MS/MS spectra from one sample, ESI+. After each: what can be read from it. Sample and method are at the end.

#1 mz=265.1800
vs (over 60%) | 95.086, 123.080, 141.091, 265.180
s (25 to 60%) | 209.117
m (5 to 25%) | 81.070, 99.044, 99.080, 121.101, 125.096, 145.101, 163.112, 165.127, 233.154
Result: Ion formula C16H25O3+; adduct and structure open. (p = 1.00). Retention time: 601 s.
Annotated peaks: m/z 265.180 precursor; m/z 233.154 C15H21O2+ (loss of CH4O); m/z 209.117 C12H17O3+ (loss of C4H8); m/z 165.127 C11H17O+ (loss of C5H8O2); m/z 163.112 C11H15O+ (loss of C5H10O2); m/z 145.101 C11H13+ (loss of C5H12O3); m/z 141.091 C8H13O2+ (loss of C8H12O); m/z 125.096 C8H13O+ (loss of C8H12O2); m/z 123.080 C8H11O+ (loss of C8H14O2); m/z 121.101 C9H13+ (loss of C7H12O3); m/z 99.080 C6H11O+ (loss of C10H14O2); m/z 99.044 C5H7O2+ (loss of C11H18O); m/z 95.086 C7H11+ (loss of C9H14O3); m/z 81.070 C6H9+ (loss of C10H16O3)

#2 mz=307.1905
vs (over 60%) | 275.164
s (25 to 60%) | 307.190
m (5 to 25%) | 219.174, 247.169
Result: Ion formula C18H27O4+; adduct and structure open. (p = 0.99). Retention time: 606 s.
Annotated peaks: m/z 307.190 precursor; m/z 275.164 C17H23O3+ (loss of CH4O); m/z 247.169 C16H23O2+ (loss of C2H4O2); m/z 219.174 C15H23O+ (loss of C3H4O3)

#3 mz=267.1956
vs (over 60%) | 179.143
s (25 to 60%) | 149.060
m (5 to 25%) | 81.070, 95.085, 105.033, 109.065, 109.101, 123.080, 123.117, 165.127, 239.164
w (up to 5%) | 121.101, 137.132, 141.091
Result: Ion formula C16H27O3+; adduct and structure open. (p = 1.00). Retention time: 601 s.
Annotated peaks: m/z 239.164 C14H23O3+ (loss of C2H4); m/z 179.143 C12H19O+ (loss of C4H8O2); m/z 165.127 C11H17O+ (loss of C5H10O2); m/z 141.091 C8H13O2+ (loss of C8H14O); m/z 137.132 C10H17+ (loss of C6H10O3); m/z 123.117 C9H15+ (loss of C7H12O3); m/z 123.080 C8H11O+ (loss of C8H16O2); m/z 121.101 C9H13+ (loss of C7H14O3); m/z 109.101 C8H13+ (loss of C8H14O3); m/z 109.065 C7H9O+ (loss of C9H18O2); m/z 105.033 C7H5O+ (loss of C9H22O2); m/z 95.085 C7H11+ (loss of C9H16O3); m/z 81.070 C6H9+ (loss of C10H18O3)

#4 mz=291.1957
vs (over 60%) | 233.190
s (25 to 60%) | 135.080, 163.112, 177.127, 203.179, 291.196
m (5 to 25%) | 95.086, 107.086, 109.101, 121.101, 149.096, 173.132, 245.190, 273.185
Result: Ion formula C18H27O3+; adduct and structure open. (p = 1.00). Retention time: 603 s.
Annotated peaks: m/z 291.196 precursor; m/z 273.185 C18H25O2+ (loss of H2O); m/z 245.190 C17H25O+ (loss of CH2O2); m/z 233.190 C16H25O+ (loss of C2H2O2); m/z 203.179 C15H23+ (loss of C3H4O3); m/z 177.127 C12H17O+ (loss of C6H10O2); m/z 173.132 C13H17+ (loss of C5H10O3); m/z 163.112 C11H15O+ (loss of C7H12O2); m/z 149.096 C10H13O+ (loss of C8H14O2); m/z 135.080 C9H11O+ (loss of C9H16O2); m/z 121.101 C9H13+ (loss of C9H14O3); m/z 109.101 C8H13+ (loss of C10H14O3); m/z 107.086 C8H11+ (loss of C10H16O3); m/z 95.086 C7H11+ (loss of C11H16O3)

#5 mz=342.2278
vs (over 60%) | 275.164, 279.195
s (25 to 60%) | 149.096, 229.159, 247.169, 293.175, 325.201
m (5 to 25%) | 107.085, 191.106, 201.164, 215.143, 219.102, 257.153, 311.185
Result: Likely formula C18H28O5 ([M+NH4]+, ion C18H32NO5+). (p = 0.99). Retention time: 601 s.
Annotated peaks: m/z 325.201 C18H29O5+ (loss of NH3); m/z 311.185 C17H27O5+ (loss of CH5N); m/z 293.175 C17H25O4+ (loss of CH7NO); m/z 279.195 C17H27O3+ (loss of CH5NO2); m/z 275.164 C17H23O3+ (loss of CH9NO2); m/z 257.153 C17H21O2+ (loss of CH11NO3); m/z 247.169 C16H23O2+ (loss of C2H9NO3); m/z 229.159 C16H21O+ (loss of C2H11NO4); m/z 215.143 C15H19O+ (loss of C3H13NO4); m/z 201.164 C15H21+ (loss of C3H11NO5); m/z 149.096 C10H13O+ (loss of C8H19NO4); m/z 107.085 C8H11+

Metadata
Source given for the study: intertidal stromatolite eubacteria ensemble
Instrument: Q Exactive
Site: S1
Setting: stromatolite barrage pool
Material: pool water (dissolved organic matter)
Method: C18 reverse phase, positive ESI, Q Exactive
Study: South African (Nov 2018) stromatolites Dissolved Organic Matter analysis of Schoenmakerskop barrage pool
